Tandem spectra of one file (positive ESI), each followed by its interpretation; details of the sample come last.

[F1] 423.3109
- 121.1022 | 136 = C9H13+
- 135.1156 | 156 = C10H15+
- 155.1062 | 249 = C9H15O2+
- 173.1333 | 136 = C13H17+
- 217.1961 | 193 = C16H25+
- 235.2050 | 173 = C16H27O+
- 251.2000 | 358 = C16H27O2+
- 275.2026 | 134
- 387.2895 | 441 = C25H39O3+
- 389.3022 | 173
- 405.3002 | 999 = C25H41O4+
- 406.2993 | 171
- 407.3144 | 379
- 423.3106 | 913 = precursor
-> Ion formula C25H43O5+; adduct and structure open. Eluted at 5.0 min.

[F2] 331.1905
- 105.0699 | 870 = C8H9+
- 115.0550 | 424 = C9H7+
- 117.0702 | 918 = C9H9+
- 119.0853 | 474 = C9H11+
- 128.0623 | 651 = C10H8+•
- 129.0704 | 999 = C10H9+
- 131.0856 | 832 = C10H11+
- 141.0694 | 731 = C11H9+
- 143.0857 | 825 = C11H11+
- 145.1013 | 403 = C11H13+
- 155.0858 | 585 = C12H11+
- 157.1013 | 383 = C12H13+
- 167.0851 | 389 = C13H11+
- 169.1011 | 526 = C13H13+
-> Likely formula C20H26O4 ([M+H]+, ion C20H27O4+). Eluted at 3.6 min.

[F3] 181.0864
- 93.0683 | 70
- 101.0019 | 110
- 108.0518 | 48
- 119.0847 | 46 = C9H11+
- 123.0793 | 83 = C8H11O+
- 134.9808 | 49
- 135.0445 | 999 = C8H7O2+
- 136.0494 | 78
- 137.0932 | 70
- 147.0797 | 61
- 156.1395 | 112
- 163.1082 | 47
- 163.1359 | 50
- 164.0706 | 51
-> Likely formula C10H12O3 ([M+H]+, ion C10H13O3+). Eluted at 2.9 min.

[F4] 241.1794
- 97.0634 | 283
- 109.1010 | 180 = C8H13+
- 113.0960 | 246 = C7H13O+
- 121.1001 | 199 = C9H13+
- 127.0750 | 993 = C7H11O2+
- 153.0881 | 207
- 155.1070 | 157 = C9H15O2+
- 177.1644 | 622 = C13H21+
- 187.1495 | 319
- 195.1746 | 999 = C13H23O+
- 196.1766 | 155
- 205.1588 | 411 = C14H21O+
- 223.1691 | 979 = C14H23O2+
- 224.1710 | 145
-> Best ion formula, uncertain: C14H25O3+. Eluted at 3.7 min.

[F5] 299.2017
- 105.0693 | 246 = C8H9+
- 117.0704 | 424 = C9H9+
- 119.0861 | 332 = C9H11+
- 129.0706 | 432 = C10H9+
- 131.0863 | 488 = C10H11+
- 141.0693 | 272 = C11H9+
- 143.0855 | 400 = C11H11+
- 145.1017 | 402 = C11H13+
- 157.1008 | 339 = C12H13+
- 159.1172 | 272 = C12H15+
- 171.1165 | 389 = C13H15+
- 173.1327 | 266 = C13H17+
- 283.2060 | 277
- 299.2012 | 999 = precursor
-> Ion formula C20H27O2+; adduct and structure open. Eluted at 5.1 min.

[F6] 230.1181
- 103.0543 | 221 = C8H7+
- 105.0695 | 999 = C8H9+
- 106.0719 | 103
- 115.0523 | 89
- 117.0699 | 133 = C9H9+
- 142.0807 | 75
- 172.1114 | 424 = C12H14N+
- 173.1159 | 77
- 184.1121 | 470 = C13H14N+
- 185.1161 | 92
- 194.1043 | 73
- 202.1233 | 213 = C13H16NO+
- 212.1064 | 745 = C14H14NO+
- 230.1170 | 229 = precursor
-> Likely formula C14H15NO2 ([M+H]+, ion C14H16NO2+). Eluted at 3.1 min.
Structure candidates for C14H15NO2 [M+H]+, most likely first: Ganodine, O=Cc1ccc(CO)n1CCc1ccccc1 30% | O=C(CO)c1cccn1CCc1ccccc1 (in silico) 6% | none of these 64%

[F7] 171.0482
- 91.0542 | 152 = C7H7+
- 92.0609 | 55
- 105.0696 | 14 = C8H9+
- 107.0483 | 59 = C7H7O+
- 107.0846 | 76 = C8H11+
- 108.0572 | 43 = C7H8O+•
- 109.1029 | 45
- 111.0447 | 255 = C6H7O2+
- 127.1104 | 23
- 145.0686 | 15
- 153.0915 | 250
- 154.0946 | 57
- 155.1069 | 29
- 171.0476 | 999 = precursor
-> Likely formula C8H10O2S ([M+H]+, ion C8H11O2S+). Eluted at 2.9 min.
Structure candidates for C8H10O2S [M+H]+, most likely first: methyl p-tolyl sulfone, Cc1ccc(S(C)(=O)=O)cc1 34% | 1-methyl-2-methylsulfonylbenzene, Cc1ccccc1S(C)(=O)=O 7% | none of these 59%

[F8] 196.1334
- 105.0705 | 332 = C8H9+
- 108.0442 | 451 = C6H6NO+
- 109.0457 | 86
- 110.0593 | 56 = C6H8NO+
- 117.0731 | 71
- 119.0832 | 114
- 126.0538 | 157
- 127.0586 | 90
- 135.0805 | 55 = C9H11O+
- 138.1255 | 84
- 150.1256 | 80
- 163.0411 | 56
- 179.1060 | 156 = C11H15O2+
- 196.1330 | 999 = precursor
-> Ion formula C11H18NO2+; adduct and structure open. Eluted at 3.1 min.

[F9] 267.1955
- 107.0849 | 269 = C8H11+
- 121.1017 | 236 = C9H13+
- 123.0791 | 271
- 133.1010 | 380 = C10H13+
- 135.1177 | 209 = C10H15+
- 137.0970 | 184 = C9H13O+
- 145.1003 | 254 = C11H13+
- 147.1161 | 306 = C11H15+
- 149.1315 | 208 = C11H17+
- 201.1604 | 190
- 203.1794 | 191 = C15H23+
- 213.1642 | 184 = C16H21+
- 249.1848 | 999 = C16H25O2+
- 267.1951 | 407 = precursor
-> Ion formula C16H27O3+; adduct and structure open. Eluted at 4.3 min.
Structure candidates for C16H26O3 [M+H]+, most likely first: 5-Butyl-2-furanoctanoic acid, CCCCc1ccc(CCCCCCCC(=O)O)o1 7% | 3,4-Dimethyl-5-propyl-2-furanheptanoic acid, CCCc1oc(CCCCCCC(=O)O)c(C)c1C 5% | none of these 88%

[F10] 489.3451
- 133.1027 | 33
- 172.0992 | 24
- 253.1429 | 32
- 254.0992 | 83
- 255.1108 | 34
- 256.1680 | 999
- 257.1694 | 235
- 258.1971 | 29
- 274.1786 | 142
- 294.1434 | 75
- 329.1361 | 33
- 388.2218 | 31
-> Likely formula C15H23NO ([2M+Na]+, ion C30H46N2NaO2+). Class: Benzene and substituted derivatives. Another ion of the same compound would help confirm this. Eluted at 4.5 min.

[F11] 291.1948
- 105.0706 | 194 = C8H9+
- 129.0692 | 197 = C10H9+
- 131.0858 | 423 = C10H11+
- 133.1012 | 204 = C10H13+
- 145.1017 | 202 = C11H13+
- 159.1186 | 285
- 175.1118 | 279 = C12H15O+
- 177.1271 | 220 = C12H17O+
- 193.1219 | 206 = C12H17O2+
- 195.1373 | 999 = C12H19O2+
- 237.1626 | 192 = C18H21+
- 255.1739 | 188 = C18H23O+
- 273.1845 | 911 = C18H25O2+
- 291.1950 | 502 = precursor
-> Ion formula C18H27O3+; adduct and structure open. Eluted at 4.3 min.

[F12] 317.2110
- 105.0703 | 371 = C8H9+
- 119.0859 | 329 = C9H11+
- 129.0691 | 405 = C10H9+
- 131.0856 | 457 = C10H11+
- 133.1008 | 283 = C10H13+
- 143.0853 | 348 = C11H11+
- 145.1003 | 402 = C11H13+
- 159.1162 | 247 = C12H15+
- 161.1327 | 306 = C12H17+
- 171.1181 | 302
- 185.1322 | 344 = C14H17+
- 221.1546 | 889 = C14H21O2+
- 299.2011 | 999 = C20H27O2+
- 317.2104 | 666 = precursor
-> Ion formula C20H29O3+; adduct and structure open. Eluted at 5.0 min.

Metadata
Species: Cyanobacteria
Mass spectrometer: maXis
Study: Cyanobacteria Plate 32 33 34
Keywords: cyanobacterial extracts
